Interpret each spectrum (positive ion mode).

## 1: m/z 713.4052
{"ms2": [[121.0636, 108, "C8H9O+"], [135.0795, 84, "C9H11O+"], [147.0797, 106, "C10H11O+"], [173.0970, 54], [177.1241, 50], [225.1255, 40], [237.1275, 35], [253.1581, 56, "C18H21O+"], [265.1585, 79, "C19H21O+"], [266.1638, 44], [293.1902, 172, "C21H25O+"], [294.1939, 50], [311.1998, 235, "C21H27O2+"], [312.2016, 48], [339.1944, 758, "C22H27O3+"], [340.1985, 209], [357.2066, 1000, "C22H29O4+"], [358.2132, 235, "C22H30O4+•"]]}
Annotation: Composition C44H57O8+; not identified further. Likely class: Steroids and steroid derivatives. (p = 0.94). It comes off at 247 s.

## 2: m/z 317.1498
{"ms2": [[172.1039, 145], [181.0494, 170, "C9H9O4+"], [186.1099, 183], [187.0910, 138], [197.0677, 129, "C9H11NO4+•"], [213.1036, 167], [222.0530, 145], [229.1331, 1000, "C14H17N2O+ (C3H4O3 lost)"], [241.0951, 135], [242.1061, 212], [255.1480, 141, "C16H19N2O+ (CH2O3 lost)"], [257.1278, 855, "C15H17N2O2+ (C2H4O2 lost)"], [271.1429, 418, "C16H19N2O2+ (CH2O2 lost)"], [289.1567, 347], [289.2697, 132], [290.1576, 161], [299.1372, 447, "C17H19N2O3+ (H2O lost)"], [317.1468, 830, "C17H21N2O4+ precursor"]]}
Annotation: C17H21N2O4+; most likely C17H20N2O4 as [M+H]+. No structure assigned. (p = 0.95). It comes off at 240 s.

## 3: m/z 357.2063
{"ms2": [[109.1002, 76, "C8H13+"], [121.0635, 395], [135.0795, 177, "C9H11O+"], [147.0801, 210, "C10H11O+"], [159.0799, 80, "C11H11O+"], [161.0967, 80, "C11H13O+"], [173.0959, 124, "C12H13O+"], [177.1263, 87, "C12H17O+"], [203.1415, 78, "C14H19O+"], [225.1281, 103, "C16H17O+"], [253.1580, 95, "C18H21O+"], [265.1566, 203, "C19H21O+ (C3H8O3 lost)"], [293.1897, 244, "C21H25O+ (CH2O2 + H2O lost)"], [311.2010, 348, "C21H27O2+ (CH2O2 lost)"], [312.2042, 95], [339.1952, 1000, "C22H27O3+ (H2O lost)"], [340.2000, 221], [357.2077, 96, "C22H29O4+ precursor"]]}
Annotation: C22H29O4+; most likely C22H28O4 as [M+H]+. No structure assigned. Likely class: Steroids and steroid derivatives. (p = 0.98). It comes off at 245 s.
Ranked candidates for C22H28O4 [M+H]+: CC(C(=O)O)C1CCC2C3CCC4=CC(=O)C=CC4(C)C3C(=O)CC12C (8%); CC1CC2C3CCC4=CC(=O)C=CC4(C)C3CCC2(C)C1C(=O)C(=O)O (5%); CC(C(=O)O)C1CCC2C3CCC4=CC(=O)C=CC4(C)C3CC(=O)C12C (in silico) (5%); CC1CC2C3CCC4=CC(=O)C=CC4(C)C34OC4CC2(C)C1C(=O)CO (4%); other (78%)

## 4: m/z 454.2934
{"ms2": [[155.0099, 39], [282.2796, 74, "C18H36NO+"], [283.2825, 37], [313.2731, 1000, "C19H37O3+"], [314.2785, 197], [393.2438, 73], [436.2830, 186, "C21H43NO6P+ (H2O lost)"], [454.2940, 553, "C21H45NO7P+ precursor"]]}
Annotation: lysophosphatidylethanolamine; LPE 16:0; C21H44NO7P; [M+H]+. It comes off at 347 s.

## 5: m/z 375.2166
{"ms2": [[169.1042, 74], [253.1647, 113], [265.1581, 81, "C19H21O+"], [269.1895, 144, "C19H25O+"], [271.1721, 77], [287.1975, 85], [293.1896, 216, "C21H25O+ (CH6O4 lost)"], [294.1971, 99], [311.1996, 481, "C21H27O2+ (CH2O2 + H2O lost)"], [312.2026, 110], [313.2088, 74], [329.2119, 1000, "C21H29O3+ (CH2O2 lost)"], [330.2164, 201], [331.2256, 103, "C21H31O3+ (CO2 lost)"], [339.1927, 204, "C22H27O3+ (2 H2O lost)"], [357.2088, 524], [358.2053, 194], [375.2173, 435, "C22H31O5+ precursor"]]}
Annotation: C22H31O5+; most likely C22H30O5 as [M+H]+. No structure assigned. (p = 0.94). It comes off at 210 s.

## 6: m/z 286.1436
{"ms2": [[86.0944, 41], [112.0746, 44, "C6H10NO+ (piece *C(=O)N1CCCCC1)"], [115.0542, 109, "C9H7+"], [131.0471, 37], [135.0438, 124, "C8H7O2+"], [136.0455, 18], [143.0494, 70, "C10H7O+"], [151.1012, 27], [159.0442, 20, "C10H7O2+"], [171.0448, 91], [173.0604, 40, "C11H9O2+ (piece *C=CC=Cc1ccc2c(c1)OCO2)"], [201.0545, 512, "C12H9O3+ (piece *C(=O)C=CC=Cc1ccc2c(c1)OCO2)"], [202.0591, 62], [286.1433, 1000, "C17H20NO3+ precursor"]]}
Annotation: Neutral formula C17H19NO3 ([M+H]+); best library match Piperine, SMILES O=C(C=CC=Cc1ccc2c(c1)OCO2)N1CCCCC1. Belongs to Alkaloids and derivatives. It comes off at 296 s.

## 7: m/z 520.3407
{"ms2": [[101.8763, 90], [104.1060, 331, "C5H14NO+"], [157.1165, 88], [184.0714, 546], [202.0194, 103], [219.0797, 93, "C16H11O+"], [343.2210, 110], [347.3008, 80], [368.1679, 83], [401.2307, 100, "C20H36NO5P+•"], [403.2363, 143, "C24H36O3P+"], [405.2496, 95], [433.1823, 88], [454.1663, 148], [462.6575, 103], [517.2998, 559], [518.3089, 228], [520.3434, 1000, "C26H51NO7P+ precursor"]]}
Annotation: Lipid: LPC 18:2 (C26H50NO7P, [M+H]+). It comes off at 339 s.

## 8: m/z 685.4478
{"ms2": [[121.0639, 250, "C8H9O+"], [135.1153, 96], [163.1476, 75, "C12H19+"], [171.1376, 114, "C10H19O2+"], [173.0966, 45, "C12H13O+"], [267.1743, 55, "C19H23O+"], [269.1901, 233, "C19H25O+"], [270.1927, 42], [297.2212, 125, "C21H29O+"], [298.2224, 36], [307.2034, 46, "C22H27O+"], [325.2154, 137, "C22H29O2+"], [343.2269, 1000, "C22H31O3+"], [344.2303, 211]]}
Annotation: Composition C44H61O6+; not identified further. Likely class: Steroids and steroid derivatives. (p = 0.93). It comes off at 299 s.

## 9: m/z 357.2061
{"ms2": [[109.1001, 63, "C8H13+"], [121.0637, 323, "C8H9O+"], [135.0798, 163, "C9H11O+"], [147.0794, 195, "C10H11O+"], [161.0948, 70, "C11H13O+"], [173.0949, 96, "C12H13O+"], [177.1267, 92, "C12H17O+"], [203.1428, 92, "C14H19O+"], [225.1275, 101, "C16H17O+"], [241.1214, 69, "C16H17O2+"], [253.1582, 77, "C18H21O+"], [265.1590, 171, "C19H21O+ (C3H8O3 lost)"], [293.1898, 199, "C21H25O+ (CH2O2 + H2O lost)"], [311.2001, 342, "C21H27O2+ (CH2O2 lost)"], [312.2027, 84], [339.1953, 1000, "C22H27O3+ (H2O lost)"], [340.1987, 237], [357.2066, 94, "C22H29O4+ precursor"]]}
Annotation: Composition C22H29O4+; not identified further. Likely class: Steroids and steroid derivatives. (p = 1.00). It comes off at 246 s.

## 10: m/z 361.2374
{"ms2": [[95.0830, 41], [109.1031, 42], [121.1019, 56, "C9H13+"], [145.0992, 57], [171.1145, 88], [173.1365, 52], [227.1752, 72], [239.1832, 62], [255.2111, 66, "C19H27+"], [269.1897, 99, "C19H25O+ (C3H8O3 lost)"], [279.2090, 130, "C21H27+ (CH6O4 lost)"], [297.2226, 479, "C21H29O+ (CH2O2 + H2O lost)"], [298.2224, 95], [315.2309, 333, "C21H31O2+ (CH2O2 lost)"], [316.2332, 126], [343.2259, 1000, "C22H31O3+ (H2O lost)"], [344.2343, 119, "C22H32O3+•"], [361.2363, 399, "C22H33O4+ precursor"]]}
Annotation: C22H33O4+; most likely C22H32O4 as [M+H]+. No structure assigned. (p = 0.94). It comes off at 278 s.
Ranked candidates for C22H32O4 [M+H]+: CC(C(=O)O)C1CCC2C3CCC4CC5CCC4(C)C3(O5)C(=O)CC12C (10%); CC(=O)C1(O)CCC2C3CC=C4CC(OC=O)CCC4(C)C3CCC21C (3%); CC(=O)C1(C(=O)O)CCC2C3CC=C4CC(O)CCC4(C)C3CCC21C (3%); other (84%)

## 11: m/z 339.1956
{"ms2": [[95.0830, 129], [109.0994, 122], [121.0641, 1000, "C8H9O+"], [133.1009, 153, "C10H13+"], [135.0779, 316], [147.0803, 399, "C10H11O+"], [157.1002, 146, "C12H13+"], [159.0789, 160], [161.0968, 149], [171.0766, 139], [173.0960, 219, "C12H13O+"], [177.1276, 240, "C12H17O+"], [225.1242, 220], [253.1567, 181, "C18H21O+ (C4H6O2 lost)"], [265.1574, 241, "C19H21O+ (C3H6O2 lost)"], [293.1893, 347, "C21H25O+ (CH2O2 lost)"], [311.2039, 310], [339.1949, 613, "C22H27O3+ precursor"]]}
Annotation: Composition C22H27O3+; not identified further. (p = 1.00). It comes off at 246 s.

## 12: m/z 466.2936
{"ms2": [[79.0532, 97, "C6H7+"], [133.0990, 127], [146.1022, 155], [155.0083, 97], [178.1232, 97, "C11H16NO+"], [294.2788, 216, "C19H36NO+"], [301.7025, 116], [325.2740, 1000, "C20H37O3+"], [326.2799, 172], [351.1453, 102], [371.1566, 136], [401.1780, 127], [418.1460, 114], [435.1561, 105], [448.2822, 155, "C22H43NO6P+ (H2O lost)"], [455.1677, 100], [460.1729, 108], [466.2910, 463, "C22H45NO7P+ precursor"]]}
Annotation: lysophosphatidylethanolamine; LPE 17:1; C22H44NO7P; [M+H]+. It comes off at 343 s.

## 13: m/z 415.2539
{"ms2": [[89.0583, 935], [90.0613, 47], [133.0850, 985, "C6H13O3+ (piece *CCOCCOCCO)"], [134.0878, 60], [177.1113, 524, "C8H17O4+ (piece *CCOCCOCCOCCO)"], [178.1150, 36], [221.1376, 164, "C10H21O5+ (piece *CCOCCOCCOCCOCCO)"], [265.1638, 72, "C12H25O6+ (piece *CCOCCOCCOCCOCCOCCO)"], [283.1746, 35, "C12H27O7+ (piece *OCCOCCOCCOCCOCCOCCO)"], [309.1899, 44, "C14H29O7+ (piece *CCOCCOCCOCCOCCOCCOCCO)"], [327.2014, 66, "C14H31O8+ (piece *OCCOCCOCCOCCOCCOCCOCCO)"], [371.2275, 86, "C16H35O9+ (C2H4O lost)"], [415.2532, 1000, "C18H39O10+ precursor"]]}
Annotation: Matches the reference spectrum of Nonaethylene glycol. Formula C18H38O10, ion [M+H]+, structure OCCOCCOCCOCCOCCOCCOCCOCCOCCO. Isomers are not excluded. (Organic oxygen compounds > Organooxygen compounds). It comes off at 157 s.

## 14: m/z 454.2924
{"ms2": [[109.0990, 50], [119.0824, 32], [210.1231, 47], [222.9780, 37], [258.2097, 46], [268.1947, 32], [275.2593, 63], [279.2099, 37], [282.2798, 50, "C18H36NO+"], [284.2387, 36], [313.2735, 1000, "C19H37O3+"], [314.2820, 109], [315.2796, 44], [334.2037, 37], [411.1419, 33], [436.2689, 39], [452.2328, 43], [454.2917, 118, "C21H45NO7P+ precursor"]]}
Annotation: Lipid: LPE 16:0 (C21H44NO7P, [M+H]+). It comes off at 342 s.

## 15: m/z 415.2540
{"ms2": [[89.0581, 733], [90.0614, 36], [131.0697, 31, "C6H11O3+"], [133.0851, 924, "C6H13O3+ (piece *CCOCCOCCO)"], [134.0882, 63], [177.1117, 545, "C8H17O4+ (piece *CCOCCOCCOCCO)"], [178.1148, 46], [221.1378, 154, "C10H21O5+ (piece *CCOCCOCCOCCOCCO)"], [265.1640, 60, "C12H25O6+ (piece *CCOCCOCCOCCOCCOCCO)"], [283.1752, 33, "C12H27O7+ (piece *OCCOCCOCCOCCOCCOCCO)"], [309.1898, 29, "C14H29O7+ (piece *CCOCCOCCOCCOCCOCCOCCO)"], [327.2014, 64, "C14H31O8+ (piece *OCCOCCOCCOCCOCCOCCOCCO)"], [371.2275, 75, "C16H35O9+ (C2H4O lost)"], [415.2537, 1000, "C18H39O10+ precursor"]]}
Annotation: Level 2: Nonaethylene glycol | C18H38O10 | [M+H]+ | OCCOCCOCCOCCOCCOCCOCCOCCOCCO. It comes off at 156 s.

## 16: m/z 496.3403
{"ms2": [[125.0021, 47], [184.0731, 1000, "C5H15NO4P+"], [185.0731, 56], [494.3236, 38], [496.3383, 304, "C24H51NO7P+ precursor"]]}
Annotation: Composition C24H51NO7P+; not identified further. (p = 1.00). It comes off at 344 s.

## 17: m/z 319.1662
{"ms2": [[134.0596, 152, "C8H8NO+"], [135.0662, 68], [148.0747, 942, "C9H10NO+"], [166.0859, 1000, "C9H12NO2+"], [167.0885, 117], [176.0690, 256], [178.0841, 107], [194.0810, 992, "C10H12NO3+"], [195.0876, 75], [229.1310, 106], [271.1447, 73, "C16H19N2O2+ (CH4O2 lost)"], [273.1602, 319, "C16H21N2O2+ (CH2O2 lost)"], [291.1713, 185, "C16H23N2O3+ (CO lost)"], [299.1422, 94], [301.1544, 630, "C17H21N2O3+ (H2O lost)"], [302.1583, 119], [317.1487, 106], [319.1663, 337, "C17H23N2O4+ precursor"]]}
Annotation: C17H23N2O4+; most likely C17H22N2O4 as [M+H]+. No structure assigned. (p = 0.94). It comes off at 207 s.

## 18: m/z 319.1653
{"ms2": [[120.0802, 47, "C8H10N+"], [124.0734, 50], [134.0587, 160], [148.0748, 731, "C9H10NO+"], [149.0813, 71, "C6H13O4+"], [166.0856, 1000, "C9H12NO2+"], [167.0918, 106], [176.0692, 100, "C10H10NO2+"], [194.0807, 923, "C10H12NO3+"], [195.0872, 92], [259.1438, 72, "C15H19N2O2+ (C2H4O2 lost)"], [273.1591, 303, "C16H21N2O2+ (CH2O2 lost)"], [274.1638, 57], [291.1694, 237, "C16H23N2O3+ (CO lost)"], [292.1729, 47], [301.1536, 529, "C17H21N2O3+ (H2O lost)"], [302.1570, 94], [319.1646, 473, "C17H23N2O4+ precursor"]]}
Annotation: C17H23N2O4+; most likely C17H22N2O4 as [M+H]+. No structure assigned. (p = 0.96). It comes off at 201 s.

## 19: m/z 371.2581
{"ms2": [[121.0638, 1000, "C8H9O+"], [122.0671, 63], [135.0805, 59, "C9H11O+"], [135.1150, 34], [147.0795, 195, "C10H11O+"], [161.0957, 133, "C11H13O+"], [173.0962, 73, "C12H13O+"], [181.1228, 33], [201.1634, 57, "C15H21+"], [219.1738, 77, "C15H23O+"], [237.1849, 38], [249.1835, 58, "C16H25O2+"], [263.1983, 37], [335.2373, 189, "C24H31O+ (2 H2O lost)"], [336.2413, 32], [353.2479, 249, "C24H33O2+ (H2O lost)"], [354.2490, 50], [371.2585, 310, "C24H35O3+ precursor"]]}
Annotation: Composition C24H35O3+; not identified further. Likely class: Steroids and steroid derivatives. (p = 1.00). It comes off at 337 s.

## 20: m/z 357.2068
{"ms2": [[121.0643, 219, "C8H9O+"], [135.0787, 123], [137.0944, 58], [147.0792, 222, "C10H11O+"], [173.0964, 116, "C12H13O+"], [203.1431, 71, "C14H19O+"], [225.1272, 100, "C16H17O+"], [241.1212, 57, "C16H17O2+"], [253.1595, 78, "C18H21O+"], [265.1578, 184, "C19H21O+ (C3H8O3 lost)"], [293.1911, 222, "C21H25O+ (CH2O2 + H2O lost)"], [294.1921, 59], [311.2007, 313, "C21H27O2+ (CH2O2 lost)"], [312.2048, 66], [321.1826, 59, "C22H25O2+ (2 H2O lost)"], [339.1952, 1000, "C22H27O3+ (H2O lost)"], [340.1995, 258], [357.2068, 103, "C22H29O4+ precursor"]]}
Annotation: Composition C22H29O4+; not identified further. Likely class: Steroids and steroid derivatives. (p = 1.00). It comes off at 248 s.

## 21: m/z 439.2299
{"ms2": [[109.0993, 11], [121.0966, 24], [135.1142, 21], [155.1052, 12], [177.1607, 45], [178.1675, 11], [259.1652, 13, "C15H24NaO2+"], [317.1782, 10], [319.1877, 54, "C17H28NaO4+"], [320.1953, 18], [377.2328, 13], [378.6664, 12], [379.2079, 148, "C19H32NaO6+ (C2H4O2 lost)"], [380.2094, 41], [423.3324, 26], [437.1937, 10], [437.2511, 68], [439.2302, 1000, "C21H36NaO8+ precursor"]]}
Annotation: C21H36NaO8+; most likely C21H36O8 as [M+Na]+. No structure assigned. Likely class: Carboxylic acids and derivatives. (p = 0.94). It comes off at 341 s.

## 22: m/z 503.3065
{"ms2": [[87.0425, 41], [89.0581, 714], [131.0690, 42], [133.0851, 907, "C6H13O3+ (piece *CCOCCOCCO)"], [134.0888, 63], [175.0962, 50, "C8H15O4+"], [177.1116, 588, "C8H17O4+ (piece *CCOCCOCCOCCO)"], [178.1148, 59], [221.1380, 184, "C10H21O5+ (piece *CCOCCOCCOCCOCCO)"], [265.1648, 77, "C12H25O6+ (piece *CCOCCOCCOCCOCCOCCO)"], [283.1740, 29, "C12H27O7+ (piece *OCCOCCOCCOCCOCCOCCO)"], [309.1891, 56], [327.2025, 34, "C14H31O8+ (piece *OCCOCCOCCOCCOCCOCCOCCO)"], [353.2164, 33], [371.2281, 27], [415.2527, 44], [459.2786, 55], [503.3057, 1000, "C22H47O12+ precursor"]]}
Annotation: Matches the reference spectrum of undecaethylene glycol. Formula C22H46O12, ion [M+H]+, structure OCCOCCOCCOCCOCCOCCOCCOCCOCCOCCOCCO. It comes off at 169 s.

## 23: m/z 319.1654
{"ms2": [[120.0813, 40], [124.0764, 57, "C7H10NO+"], [134.0593, 54, "C8H8NO+"], [135.0645, 47, "C5H11O4+"], [136.0744, 60, "C8H10NO+"], [148.0747, 764, "C9H10NO+"], [149.0802, 83], [166.0859, 1000, "C9H12NO2+"], [167.0908, 67], [176.0697, 112, "C10H10NO2+"], [194.0810, 740, "C10H12NO3+"], [195.0843, 75], [259.1469, 81], [273.1595, 258, "C16H21N2O2+ (CH2O2 lost)"], [291.1703, 148, "C16H23N2O3+ (CO lost)"], [301.1539, 421, "C17H21N2O3+ (H2O lost)"], [302.1562, 123], [319.1650, 421, "C17H23N2O4+ precursor"]]}
Annotation: C17H23N2O4+; most likely C17H22N2O4 as [M+H]+. No structure assigned. (p = 0.96). It comes off at 200 s.

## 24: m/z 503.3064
{"ms2": [[87.0425, 48], [89.0581, 732], [131.0694, 43, "C6H11O3+"], [133.0850, 964, "C6H13O3+ (piece *CCOCCOCCO)"], [134.0883, 72], [175.0953, 40, "C8H15O4+"], [177.1116, 580, "C8H17O4+ (piece *CCOCCOCCOCCO)"], [178.1158, 59], [221.1376, 192, "C10H21O5+ (piece *CCOCCOCCOCCOCCO)"], [265.1644, 95, "C12H25O6+ (piece *CCOCCOCCOCCOCCOCCO)"], [283.1744, 33, "C12H27O7+ (piece *OCCOCCOCCOCCOCCOCCO)"], [309.1906, 65], [353.2185, 38], [371.2267, 32], [415.2533, 44], [459.2808, 63, "C20H43O11+ (C2H4O lost)"], [503.3065, 1000, "C22H47O12+ precursor"]]}
Annotation: C22H46O12, seen as [M+H]+. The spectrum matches undecaethylene glycol, C(COCCOCCOCCOCCOCCOCCOCCOCCO)OCCOCCO (MSI level 2). Belongs to Organic oxygen compounds / Organooxygen compounds. It comes off at 168 s.

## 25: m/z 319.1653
{"ms2": [[134.0594, 120, "C8H8NO+"], [148.0744, 814, "C9H10NO+"], [149.0796, 143], [166.0858, 1000, "C9H12NO2+"], [176.0687, 131], [178.0836, 65], [194.0802, 916, "C10H12NO3+"], [195.0849, 100], [257.1264, 79, "C15H17N2O2+ (C2H6O2 lost)"], [271.1418, 73], [273.1596, 342, "C16H21N2O2+ (CH2O2 lost)"], [274.1662, 65], [289.1576, 111], [291.1688, 127, "C16H23N2O3+ (CO lost)"], [301.1545, 536, "C17H21N2O3+ (H2O lost)"], [302.1562, 180], [317.1496, 65], [319.1650, 483, "C17H23N2O4+ precursor"]]}
Annotation: C17H23N2O4+; most likely C17H22N2O4 as [M+H]+. No structure assigned. (p = 0.95). It comes off at 206 s.

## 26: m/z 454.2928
{"ms2": [[216.0595, 38], [282.2794, 114, "C18H36NO+"], [313.2732, 1000, "C19H37O3+"], [314.2757, 197], [393.2399, 100, "C19H38O6P+ (C2H7NO lost)"], [436.2841, 247, "C21H43NO6P+ (H2O lost)"], [437.2824, 62], [454.2928, 683, "C21H45NO7P+ precursor"]]}
Annotation: Lipid: LPE 16:0 (C21H44NO7P, [M+H]+). It comes off at 348 s.

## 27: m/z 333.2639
{"ms2": [[81.0688, 128, "C6H9+"], [95.0834, 89], [113.0929, 58], [127.1106, 141, "C8H15O+"], [133.0970, 70], [135.1160, 84, "C10H15+"], [139.1118, 85, "C9H15O+"], [149.1326, 61, "C11H17+"], [151.1132, 59], [153.1246, 50], [169.1218, 102, "C10H17O2+"], [195.1393, 76], [201.1494, 132], [203.1279, 61, "C10H19O4+"], [261.2224, 87, "C18H29O+ (H8O4 lost)"], [279.2318, 1000, "C18H31O2+ (3 H2O lost)"], [280.2368, 257], [297.2415, 174, "C18H33O3+ (2 H2O lost)"]]}
Annotation: C18H37O5+; most likely C18H36O5 as [M+H]+. No structure assigned. Likely class: Fatty Acyls. (p = 0.96). It comes off at 285 s.
Ranked candidates for C18H36O5 [M+H]+: 10,11,12-trihydroxyoctadecanoic acid, CCCCCCC(O)C(O)C(O)CCCCCCCCC(=O)O (9%); 9,11,12-trihydroxyoctadecanoic acid, CCCCCCC(O)C(O)CC(O)CCCCCCCC(=O)O (4%); 9,10,12-trihydroxyoctadecanoic acid, CCCCCCC(O)CC(O)C(O)CCCCCCCC(=O)O (4%); Isophloionolic acid, O=C(O)CCCCCCCC(O)C(O)CCCCCCCCO (3%); other (80%)

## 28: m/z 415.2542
{"ms2": [[87.0424, 46], [89.0581, 882], [90.0621, 33], [131.0693, 32, "C6H11O3+"], [133.0851, 990, "C6H13O3+ (piece *CCOCCOCCO)"], [134.0881, 59], [177.1119, 493, "C8H17O4+ (piece *CCOCCOCCOCCO)"], [178.1148, 50], [221.1378, 146, "C10H21O5+ (piece *CCOCCOCCOCCOCCO)"], [265.1645, 68, "C12H25O6+ (piece *CCOCCOCCOCCOCCOCCO)"], [283.1744, 32, "C12H27O7+ (piece *OCCOCCOCCOCCOCCOCCO)"], [327.2014, 57, "C14H31O8+ (piece *OCCOCCOCCOCCOCCOCCOCCO)"], [371.2274, 70, "C16H35O9+ (C2H4O lost)"], [415.2539, 1000, "C18H39O10+ precursor"]]}
Annotation: [M+H]+, C18H38O10, OCCOCCOCCOCCOCCOCCOCCOCCOCCO, Nonaethylene glycol [level 2]. (Organooxygen compounds). It comes off at 155 s.

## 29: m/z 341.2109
{"ms2": [[119.0843, 98, "C9H11+"], [121.0652, 208, "C8H9O+"], [142.0795, 85], [145.0998, 82], [147.0804, 542, "C10H11O+"], [148.0829, 139], [158.0732, 211, "C11H10O+•"], [159.0803, 82, "C11H11O+"], [159.1174, 102, "C12H15+"], [173.0960, 373, "C12H13O+"], [174.0969, 106], [207.1399, 135], [265.1592, 80, "C19H21O+ (C3H8O2 lost)"], [267.1743, 146, "C19H23O+ (C3H6O2 lost)"], [295.2093, 113], [325.2519, 74], [339.1887, 79], [341.2125, 1000, "C22H29O3+ precursor"]]}
Annotation: Composition C22H29O3+; not identified further. Likely class: Steroids and steroid derivatives. (p = 0.99). It comes off at 295 s.
Ranked candidates for C22H28O3 [M+H]+: COc1ccc2c(c1)CCC1C2CCC2(C)C1CCC21CCC(=O)O1 (15%); COc1ccc2c(c1)CCC1C2CCC2(C)C3(O)CCC12C=CC3O (6%); COc1ccc2c(c1)CCC1C2CCC2(C)C3CC(=O)OC(C3)CC12 (3%); other (76%)

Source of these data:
Sample origin: Homo sapiens
MS platform: maXis impact HD
Material: stool (fecal swab)
Method: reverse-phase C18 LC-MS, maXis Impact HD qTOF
Extract: 90% ethanol-water
Title: American Gut Phase 1 - Metabolomics
